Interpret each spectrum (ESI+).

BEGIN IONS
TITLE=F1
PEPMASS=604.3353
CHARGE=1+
376.222 5 C20H30N3O4+
263.139 100 C14H19N2O3+
229.119 16 C10H17N2O4+
211.108 3
201.123 24 C9H17N2O3+
183.150 3
183.113 8 C9H15N2O2+
120.081 4
86.097 18 C5H12N+
END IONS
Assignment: C30H46N5O8+; most likely C30H45N5O8 as [M+H]+. No structure assigned. Likely class: Polypeptides. RT 3.0 min.
Possible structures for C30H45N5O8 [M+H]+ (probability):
14% CC(C)CC(NC(=O)C(NC(=O)C(N)CCC(=O)O)C(C)C)C(=O)N1CCCC1C(=O)NC(Cc1ccccc1)C(=O)O (in silico)
7% CCC(C)C(NC(=O)C(NC(=O)C(N)CCC(=O)O)C(C)C)C(=O)N1CCCC1C(=O)NC(Cc1ccccc1)C(=O)O (in silico)
79% none of these

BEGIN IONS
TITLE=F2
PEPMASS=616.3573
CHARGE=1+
616.351 4 C28H50N5O10+ (precursor)
485.261 8 C22H37N4O8+ (C6H13NO2 lost)
374.230 8 C17H32N3O6+
356.218 9 C17H30N3O5+
338.209 12
261.145 7 C11H21N2O5+
243.134 100 C11H19N2O4+
225.124 14 C11H17N2O3+
215.139 74 C10H19N2O3+
199.181 3
197.129 19 C10H17N2O2+
170.118 4
141.066 4
132.102 8 C6H14NO2+
129.066 3
102.055 11 C4H8NO2+
86.097 91 C5H12N+
84.045 8 C4H6NO+
END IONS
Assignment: C28H50N5O10+; most likely C28H49N5O10 as [M+H]+. No structure assigned. RT 3.0 min.

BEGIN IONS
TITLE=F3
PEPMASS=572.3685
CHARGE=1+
441.272 7 C21H37N4O6+ (C6H13NO2 lost)
346.198 3
342.202 19 C16H28N3O5+
328.187 7 C15H26N3O5+
326.245 5 C17H32N3O3+
247.129 8 C10H19N2O5+
231.171 6 C11H23N2O3+
229.119 38 C10H17N2O4+
227.176 26 C12H23N2O2+
215.103 15 C9H15N2O4+
213.160 10 C11H21N2O2+
201.123 39 C9H17N2O3+
199.181 31 C11H23N2O+
187.107 9 C8H15N2O3+
185.165 17 C10H21N2O+
132.102 4 C6H14NO2+
129.102 4
86.097 100 C5H12N+
END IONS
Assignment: C27H50N5O8+; most likely C27H49N5O8 as [M+H]+. No structure assigned. RT 3.0 min.

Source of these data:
Organism: Bacillus subtilis
MS platform: Q Exactive
Preparation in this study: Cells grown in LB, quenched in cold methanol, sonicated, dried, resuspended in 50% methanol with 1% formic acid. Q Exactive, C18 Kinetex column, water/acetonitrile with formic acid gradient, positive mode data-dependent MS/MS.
Study design: Bacillus subtilis variants recovered before (pre-ST) and after (post-ST) coculture with the soil fungus Setophoma terrestris were profiled by LC-MS/MS. The study asks how the metabolome changed, notably lipopeptides, and what drives the gain of antifungal activity. Many runs here (Bsub4_N) are bioactivity-guided fractions.
Title: Bacillus-Fungus interaction IV
Repository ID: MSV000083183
